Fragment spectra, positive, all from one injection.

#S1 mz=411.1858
peaks = {69.034: 4, 69.070: (7, "C5H9+"), 81.034: (4, "C5H5O+"), 85.029: (62, "C4H5O2+"), 86.032: 2, 87.080: (6, "C5H11O+"), 97.028: (11, "C5H5O2+"), 99.044: (12, "C5H7O2+"), 103.039: (84, "C4H7O3+"), 104.042: 4, 109.028: (13, "C6H5O2+"), 127.039: (100, "C6H7O3+"), 128.042: 7, 139.039: 2, 145.050: (57, "C6H9O4+"), 146.053: 4, 163.060: (39, "C6H11O5+"), 164.064: 2, 169.050: 3, 177.055: (5, "C10H9O3+"), 187.060: (7, "C8H11O5+"), 203.070: (4, "C12H11O3+"), 205.071: 3, 207.065: 4, 231.065: 8, 249.076: 18, 250.079: 2, 267.086: 2, 271.081: 4, 307.102: (4, "C12H19O9+")}
Annotation: Likely formula C17H30O11 ([M+H]+, ion C17H31O11+). Retention 1.5 min.
Ranked candidates for C17H30O11 [M+H]+: CC(O)CC(C)OC1OC(COC(=O)CC(C)(O)CC(=O)O)C(O)C(O)C1O (in silico) 13%; other 87%

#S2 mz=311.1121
peaks = {61.029: (9, "C2H5O2+"), 71.049: (9, "C4H7O+"), 73.029: (6, "C3H5O2+"), 85.029: (11, "C4H5O2+"), 95.049: (8, "C6H7O+"), 95.086: (7, "C7H11+"), 97.028: (8, "C5H5O2+"), 99.044: (9, "C5H7O2+"), 103.039: (27, "C4H7O3+"), 109.065: (7, "C7H9O+"), 123.080: 6, 125.060: (8, "C7H9O2+"), 181.086: (10, "C10H13O3+"), 182.058: 7, 191.034: (7, "C10H7O4+"), 191.070: (13, "C11H11O3+"), 192.078: (20, "C11H12O3+•"), 194.057: 8, 195.101: (10, "C11H15O3+"), 197.081: (48, "C10H13O4+"), 206.058: (31, "C11H10O4+•"), 209.081: (15, "C11H13O4+"), 211.076: (12, "C14H11O2+"), 220.073: (10, "C12H12O4+•"), 221.081: (100, "C12H13O4+ (C3H6O3 lost)"), 222.084: 16, 223.097: (23, "C12H15O4+ (C3H4O3 lost)"), 236.068: (41, "C12H12O5+•"), 247.096: (12, "C14H15O4+ (CH2O2 + H2O lost)"), 249.075: (9, "C13H13O5+ (C2H6O2 lost)"), 251.091: (30, "C13H15O5+ (C2H4O2 lost)"), 263.091: (8, "C14H15O5+ (CH4O2 lost)"), 275.090: (16, "C15H15O5+ (2 H2O lost)"), 293.101: (10, "C15H17O6+ (H2O lost)"), 293.136: 7, 311.110: (16, "precursor")}
Annotation: Composition C15H19O7+; not identified further. Retention 1.6 min.

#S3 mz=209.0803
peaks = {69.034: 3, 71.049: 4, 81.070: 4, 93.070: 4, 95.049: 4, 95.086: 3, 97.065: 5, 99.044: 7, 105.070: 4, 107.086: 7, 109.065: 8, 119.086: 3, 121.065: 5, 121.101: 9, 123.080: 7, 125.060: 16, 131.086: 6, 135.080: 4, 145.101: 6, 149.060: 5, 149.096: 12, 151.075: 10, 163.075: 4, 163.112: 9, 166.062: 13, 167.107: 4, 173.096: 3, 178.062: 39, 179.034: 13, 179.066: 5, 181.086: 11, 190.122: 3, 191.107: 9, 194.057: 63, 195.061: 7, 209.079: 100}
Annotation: Unknown. Retention 1.6 min.

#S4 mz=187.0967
peaks = {67.055: (3, "C5H7+"), 69.070: (2, "C5H9+"), 71.049: 3, 79.054: (9, "C6H7+"), 81.070: (23, "C6H9+"), 85.028: (2, "C4H5O2+"), 85.065: (2, "C5H9O+"), 93.070: (3, "C7H9+ (C2H6O4 lost)"), 95.086: (32, "C7H11+ (C2H4O4 lost)"), 96.089: 3, 97.065: 9, 99.044: 5, 99.080: (3, "C6H11O+ (C3H4O3 lost)"), 105.070: (12, "C8H9+ (CH6O4 lost)"), 107.049: 3, 107.086: (4, "C8H11+ (CH4O4 lost)"), 109.065: (6, "C7H9O+ (C2H6O3 lost)"), 109.101: (3, "C8H13+ (CH2O4 lost)"), 111.081: (3, "C7H11O+ (C2H4O3 lost)"), 123.080: 100, 124.084: 10, 125.060: 3, 127.039: 3, 127.075: 4, 129.091: 5, 133.065: (4, "C9H9O+ (3 H2O lost)"), 135.080: 4, 141.091: (18, "C8H13O2+ (CH2O2 lost)"), 145.065: 10, 151.075: (43, "C9H11O2+ (2 H2O lost)"), 152.079: 5, 153.091: 7, 159.080: 4, 169.086: (20, "C9H13O3+ (H2O lost)"), 171.102: 3, 187.096: (7, "precursor")}
Annotation: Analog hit: Azelaic acid | O=C(O)CCCCCCCC(=O)O | [M+H]+ | delta -2.0157 | -H2. Ion C9H15O4+, neutral C9H14O4. The link is tentative. Retention 1.7 min.

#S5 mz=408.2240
peaks = {85.029: (6, "C4H5O2+"), 85.065: 2, 93.070: (3, "C7H9+"), 95.049: (3, "C6H7O+"), 99.044: (3, "C5H7O2+"), 107.086: (2, "C8H11+"), 109.065: (2, "C7H9O+"), 124.040: 2, 127.039: 2, 131.086: (3, "C10H11+"), 133.101: 30, 134.105: 3, 137.059: (3, "C8H9O2+"), 147.117: (7, "C11H15+"), 151.039: 3, 151.112: (28, "C10H15O+"), 152.116: 3, 155.070: 10, 165.128: (2, "C11H17O+"), 175.112: (8, "C12H15O+"), 193.122: (34, "C12H17O2+"), 194.126: 4, 211.133: (100, "C12H19O3+"), 212.136: 13, 229.144: (21, "C12H21O4+"), 230.148: 2}
Annotation: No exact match. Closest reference: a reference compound, CC(=O)CCC1=C(C)C(OC2OC(CO)C(O)C(O)C2O)C(O)CC1(C)C ([M+NH4]+ 406.2435), shifted by +1.9793 (+O -CH2). That gives C18H30O9 ([M+NH4]+). Treat the relationship as a lead only. Retention 1.8 min.

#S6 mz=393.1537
peaks = {55.018: (4, "C3H3O+"), 59.050: 4, 71.050: 3, 73.029: (52, "C3H5O2+"), 81.070: 3, 95.049: (5, "C6H7O+"), 95.085: 4, 97.065: 3, 99.044: (7, "C5H7O2+"), 107.086: 3, 109.065: (5, "C7H9O+"), 111.044: (5, "C6H7O2+"), 111.081: 4, 123.080: 3, 125.060: (87, "C7H9O2+"), 125.096: 4, 126.063: 7, 127.075: (4, "C7H11O2+"), 135.080: 3, 137.060: (7, "C8H9O2+"), 139.075: 3, 147.044: 3, 149.060: (5, "C9H9O2+"), 151.039: (100, "C8H7O3+"), 151.075: (7, "C9H11O2+"), 152.042: 8, 153.091: 4, 165.091: 3, 167.070: 4, 179.070: (58, "C10H11O3+"), 180.074: 6, 197.081: (92, "C10H13O4+"), 198.084: 10, 209.117: 3, 313.106: (7, "C18H17O5+ (C2H8O3 lost)"), 375.190: 3}
Annotation: Composition C20H25O8+; not identified further. Retention 1.9 min.

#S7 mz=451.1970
peaks = {95.049: (9, "C6H7O+"), 107.049: (12, "C7H7O+"), 121.065: (13, "C8H9O+"), 123.044: (19, "C7H7O2+"), 137.023: (14, "C7H5O3+"), 137.060: (77, "C8H9O2+"), 140.047: 9, 147.044: (34, "C9H7O2+"), 147.080: (8, "C10H11O+"), 149.060: (20, "C9H9O2+"), 153.055: (16, "C8H9O3+"), 155.070: (38, "C8H11O3+"), 157.065: (10, "C11H9O+"), 161.060: (10, "C10H9O2+"), 163.075: (11, "C10H11O2+"), 167.070: (94, "C9H11O3+"), 168.074: 10, 175.075: (100, "C11H11O2+"), 176.079: 10, 179.071: (10, "C10H11O3+"), 180.078: 9, 181.050: (9, "C9H9O4+"), 181.086: (69, "C10H13O3+"), 193.086: (21, "C11H13O3+"), 225.110: 18, 269.081: 8, 271.096: (20, "C16H15O4+"), 285.111: (12, "C17H17O4+"), 297.112: 12, 301.106: (22, "C17H17O5+"), 329.138: (24, "C19H21O5+"), 346.141: (13, "C19H22O6+•"), 347.149: (75, "C19H23O6+"), 348.153: 16, 393.210: 21, 447.349: 8}
Annotation: Likely formula C23H30O9 ([M+H]+, ion C23H31O9+). Retention 1.9 min.

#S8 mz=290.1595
peaks = {69.034: (10, "C4H5O+"), 71.049: (10, "C4H7O+"), 85.029: (16, "C4H5O2+"), 95.049: (9, "C6H7O+"), 97.028: (9, "C5H5O2+"), 97.065: (9, "C6H9O+"), 99.044: (37, "C5H7O2+"), 101.060: (21, "C5H9O2+"), 103.039: (18, "C4H7O3+"), 107.086: (10, "C8H11+"), 109.065: (13, "C7H9O+"), 111.081: (21, "C7H11O+"), 123.080: 11, 125.060: (13, "C7H9O2+"), 125.096: 12, 127.039: (32, "C6H7O3+"), 127.075: (18, "C7H11O2+"), 129.055: (16, "C6H9O3+"), 135.080: 10, 139.075: (16, "C8H11O2+"), 149.096: (17, "C10H13O+"), 153.091: (13, "C9H13O2+"), 163.112: (10, "C11H15O+"), 167.107: (16, "C10H15O2+"), 177.091: (19, "C11H13O2+"), 191.107: (19, "C12H15O2+ (CH9NO4 lost)"), 195.102: (70, "C11H15O3+ (C2H9NO3 lost)"), 196.105: 10, 209.117: (23, "C12H17O3+ (CH7NO3 lost)"), 209.153: 9, 219.102: (15, "C13H15O3+ (H9NO3 lost)"), 237.112: (100, "C13H17O4+ (2 H2O + NH3 lost)"), 238.116: 17, 255.122: (67, "C13H19O5+ (H2O + NH3 lost)"), 256.126: 11, 273.133: (25, "C13H21O6+ (NH3 lost)")}
Annotation: Composition C13H24NO6+; not identified further. Retention 1.9 min.

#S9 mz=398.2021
peaks = {69.034: 4, 81.034: 3, 85.029: (58, "C4H5O2+"), 86.032: 3, 97.028: (11, "C5H5O2+"), 99.044: (11, "C5H7O2+"), 103.039: (78, "C4H7O3+"), 104.042: 3, 109.028: (10, "C6H5O2+"), 127.039: (100, "C6H7O3+"), 128.042: 6, 145.050: (60, "C6H9O4+"), 146.053: 4, 163.060: (44, "C6H11O5+"), 164.063: 3, 187.060: (6, "C8H11O5+"), 205.071: 3, 271.081: 6, 289.091: 4, 307.102: 6}
Annotation: Likely formula C16H28O10 ([M+NH4]+, ion C16H32NO10+). Retention 1.9 min.
Ranked candidates for C16H28O10 [M+NH4]+: CCC(C)OC1OC(COC(=O)CC(C)(O)CC(=O)O)C(O)C(O)C1O (in silico) 9%; CCCCOC1OC(COC(=O)CC(C)(O)CC(=O)O)C(O)C(O)C1O (in silico) 4%; CC(C)COC1OC(COC(=O)CC(C)(O)CC(=O)O)C(O)C(O)C1O (in silico) 3%; other 84%

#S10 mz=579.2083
peaks = {87.044: (20, "C4H7O2+"), 89.060: (9, "C4H9O2+"), 113.060: (5, "C6H9O2+"), 123.044: 3, 131.070: 2, 133.086: 5, 137.060: (5, "C8H9O2+"), 145.065: 4, 149.060: (6, "C9H9O2+"), 151.039: (6, "C8H7O3+"), 153.055: 3, 161.060: (4, "C10H9O2+"), 167.070: (100, "C9H11O3+"), 168.074: 9, 173.060: (21, "C11H9O2+"), 174.063: 2, 181.050: (22, "C9H9O4+"), 182.053: 2, 193.050: 4, 195.102: (5, "C11H15O3+"), 205.086: (6, "C12H13O3+"), 233.081: (10, "C13H13O4+"), 235.096: (6, "C13H15O4+"), 267.158: (5, "C15H23O4+"), 287.055: 4, 288.058: 5, 295.152: 3, 310.119: 2, 325.163: 3, 335.146: 5, 387.144: (11, "C21H23O7+"), 388.147: 3, 417.155: (22, "C22H25O8+"), 418.159: 5, 579.209: (8, "precursor")}
Annotation: Composition C28H35O13+; not identified further. Retention 2.0 min.
Ranked candidates for C28H36O14 [M+H-H2O]+: COc1cc(C2OCC3(OC4OC(CO)C(O)C(O)C4O)C(c4cc(OC)c(O)c(OC)c4)OCC23)cc(OC)c1O 15%; other 85%

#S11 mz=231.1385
peaks = {71.049: (31, "C4H7O+"), 81.070: (33, "C6H9+"), 87.044: (20, "C4H7O2+"), 93.070: (19, "C7H9+"), 95.086: (18, "C7H11+"), 99.044: (50, "C5H7O2+"), 107.086: (24, "C8H11+"), 109.065: (23, "C7H9O+"), 111.080: (23, "C7H11O+"), 121.065: (19, "C8H9O+"), 123.080: 13, 125.060: (30, "C7H9O2+"), 125.096: 22, 126.099: 14, 127.075: (18, "C7H11O2+"), 131.086: (18, "C10H11+"), 133.101: 15, 137.060: (14, "C8H9O2+ (C7H10 lost)"), 139.075: (39, "C8H11O2+ (C7H8 lost)"), 143.086: (16, "C11H11+ (C4H8O2 lost)"), 145.101: (18, "C11H13+ (C4H6O2 lost)"), 149.012: 15, 149.096: (28, "C10H13O+ (C5H6O lost)"), 153.091: (15, "C9H13O2+ (C6H6 lost)"), 155.107: (17, "C9H15O2+ (C6H4 lost)"), 167.071: 21, 171.117: (42, "C13H15+ (C2H4O2 lost)"), 173.096: (100, "C12H13O+ (C3H6O lost)"), 174.100: 13, 179.107: (22, "C11H15O2+ (C4H4 lost)"), 185.132: (14, "C14H17+ (CH2O2 lost)"), 189.128: (28, "C13H17O+ (C2H2O lost)"), 195.102: 22, 197.117: 33, 213.128: (33, "C15H17O+ (H2O lost)"), 231.138: (60, "precursor")}
Annotation: Composition C15H19O2+; not identified further. Retention 2.1 min.

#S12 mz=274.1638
peaks = {71.049: (30, "C4H7O+"), 81.070: (21, "C6H9+"), 93.070: (18, "C7H9+"), 95.049: (35, "C6H7O+"), 95.085: (22, "C7H11+"), 97.065: (15, "C6H9O+"), 99.044: (44, "C5H7O2+"), 107.085: (24, "C8H11+"), 109.065: (83, "C7H9O+"), 109.101: (17, "C8H13+"), 111.080: (17, "C7H11O+"), 119.086: (17, "C9H11+"), 123.080: 35, 125.060: (16, "C7H9O2+"), 125.096: 22, 127.075: (17, "C7H11O2+"), 133.101: 24, 135.080: 17, 137.096: (35, "C9H13O+"), 141.091: (19, "C8H13O2+"), 142.065: 14, 151.075: 55, 151.112: (18, "C10H15O+"), 153.091: (20, "C9H13O2+"), 160.075: (20, "C10H10NO+"), 161.096: (28, "C11H13O+"), 163.075: (14, "C10H11O2+"), 165.091: (15, "C10H13O2+"), 169.086: (35, "C9H13O3+"), 175.112: (19, "C12H15O+ (CH9NO4 lost)"), 179.107: (76, "C11H15O2+ (C2H9NO3 lost)"), 193.122: (24, "C12H17O2+ (CH7NO3 lost)"), 197.117: (21, "C11H17O3+ (C2H7NO2 lost)"), 221.117: (66, "C13H17O3+ (2 H2O + NH3 lost)"), 239.128: (100, "C13H19O4+ (H2O + NH3 lost)"), 240.131: 16}
Annotation: Composition C13H24NO5+; not identified further. Retention 2.1 min.

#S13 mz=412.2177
peaks = {69.034: (5, "C4H5O+"), 71.049: 2, 81.034: (4, "C5H5O+"), 85.028: (60, "C4H5O2+"), 86.032: 3, 95.049: 3, 97.028: (12, "C5H5O2+"), 99.044: (14, "C5H7O2+"), 103.039: (80, "C4H7O3+"), 104.042: 3, 109.028: (10, "C6H5O2+"), 109.065: 3, 125.096: 2, 127.039: (100, "C6H7O3+"), 128.042: 6, 145.050: (57, "C6H9O4+"), 146.053: 4, 163.060: (42, "C6H11O5+"), 164.063: 3, 187.060: (7, "C8H11O5+"), 205.070: 3, 271.081: 5, 289.091: 4, 307.102: 6}
Annotation: Likely formula C17H30O10 ([M+NH4]+, ion C17H34NO10+). Retention 2.2 min.
Ranked candidates for C17H30O10 [M+NH4]+: CCCC(C)OC1OC(COC(=O)CC(C)(O)CC(=O)O)C(O)C(O)C1O 24%; CC(C)CCOC1OC(COC(=O)CC(C)(O)CC(=O)O)C(O)C(O)C1O (in silico) 3%; other 73%

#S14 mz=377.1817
peaks = {59.050: (6, "C3H7O+"), 69.034: (10, "C4H5O+"), 71.049: (7, "C4H7O+"), 81.034: (18, "C5H5O+"), 81.070: 3, 83.049: 3, 85.028: (44, "C4H5O2+"), 93.070: 3, 95.049: (5, "C6H7O+"), 95.085: 4, 97.028: 3, 97.065: 3, 99.044: (26, "C5H7O2+"), 103.039: (58, "C4H7O3+"), 107.085: (5, "C8H11+"), 109.028: (23, "C6H5O2+"), 109.065: (5, "C7H9O+"), 111.081: 3, 123.080: 4, 125.060: 4, 125.096: 6, 127.039: (100, "C6H7O3+"), 127.075: 3, 128.042: 7, 135.080: 3, 137.096: 3, 139.075: 3, 141.091: 4, 143.107: 4, 145.050: (8, "C6H9O4+"), 149.096: 3, 153.091: 4, 155.107: 3, 163.112: 3, 187.060: (5, "C8H11O5+"), 209.117: (6, "C12H17O3+")}
Annotation: Composition C17H29O9+; not identified further. Retention 2.2 min.
Ranked candidates for C17H30O10 [M+H-H2O]+: CCCC(C)OC1OC(COC(=O)CC(C)(O)CC(=O)O)C(O)C(O)C1O 11%; other 89%

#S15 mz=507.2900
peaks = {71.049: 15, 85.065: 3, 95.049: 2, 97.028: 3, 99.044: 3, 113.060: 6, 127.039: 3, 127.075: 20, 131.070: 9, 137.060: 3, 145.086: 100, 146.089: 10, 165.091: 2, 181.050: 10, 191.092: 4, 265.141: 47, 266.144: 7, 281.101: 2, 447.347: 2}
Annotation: Unknown. Retention 2.3 min.

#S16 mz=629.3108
peaks = {81.070: 3, 99.080: (8, "C6H11O+"), 133.065: 3, 183.080: 2, 197.060: 3, 199.075: (5, "C13H11O2+"), 211.076: (20, "C14H11O2+"), 212.079: 3, 213.091: 3, 219.080: 3, 221.097: 3, 223.076: (25, "C15H11O2+"), 223.110: (7, "C16H15O+"), 224.079: 4, 225.091: (5, "C15H13O2+"), 233.096: 4, 233.132: 2, 237.091: (43, "C16H13O2+"), 238.095: 9, 239.106: 3, 250.099: 4, 251.107: (20, "C17H15O2+"), 251.143: (5, "C18H19O+"), 252.110: 3, 253.122: 2, 261.127: (24, "C19H17O+"), 262.131: 4, 279.138: (100, "C19H19O2+"), 280.141: 19, 297.148: (40, "C19H21O3+"), 298.151: 8, 447.347: 2}
Annotation: Composition C38H45O8+; not identified further. Retention 2.3 min.

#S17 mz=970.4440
peaks = {85.029: 3, 99.080: (10, "C6H11O+"), 197.060: 2, 199.075: 2, 211.075: (6, "C14H11O2+"), 213.091: 3, 223.076: (9, "C15H11O2+"), 225.091: 2, 237.091: (12, "C16H13O2+"), 238.096: 2, 251.107: (9, "C17H15O2+"), 261.127: (6, "C19H17O+"), 279.138: (70, "C19H19O2+"), 280.141: 12, 297.148: (100, "C19H21O3+"), 298.151: 16, 315.158: (8, "C19H23O4+"), 447.347: 2}
Annotation: Likely formula C25H32O9 ([2M+NH4]+, ion C50H68NO18+). This ion alone may not settle the call. Retention 2.4 min.

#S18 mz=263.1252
peaks = {67.055: (4, "C5H7+"), 81.070: (5, "C6H9+"), 83.049: (3, "C5H7O+"), 93.070: (4, "C7H9+"), 95.086: (3, "C7H11+"), 107.085: (4, "C8H11+"), 109.065: (3, "C7H9O+"), 109.101: (7, "C8H13+"), 111.044: (15, "C6H7O2+"), 111.080: (4, "C7H11O+"), 119.085: (3, "C9H11+"), 121.101: 4, 123.080: 3, 123.117: (3, "C9H15+"), 124.120: 4, 125.096: 3, 131.085: (3, "C10H11+"), 133.101: 3, 135.080: 3, 135.117: (4, "C10H15+"), 145.101: (4, "C11H13+"), 147.117: (4, "C11H15+"), 149.096: (3, "C10H13O+"), 153.127: (6, "C10H17O+"), 163.112: (17, "C11H15O+"), 173.096: (5, "C12H13O+ (CH7NaO3 lost)"), 181.122: (21, "C11H17O2+ (C2H3NaO2 lost)"), 182.126: 3, 189.112: (7, "C9H17O4+ (C4H3Na lost)"), 191.107: (30, "C12H15O2+ (CH5NaO2 lost)"), 192.110: 6, 209.117: (8, "C12H17O3+ (CH3NaO lost)"), 227.128: (46, "C12H19O4+ (CHNa lost)"), 228.131: 8, 229.107: 3, 263.125: (100, "precursor")}
Annotation: Composition C13H20NaO4+; not identified further. This ion alone may not settle the call. Retention 2.4 min.

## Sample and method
Species: Homo sapiens
Mass spectrometer: Q Exactive
Time: day 7
Extract: ethanol-water (9:1)
Method: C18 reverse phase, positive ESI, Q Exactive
Material: oral cavity swab
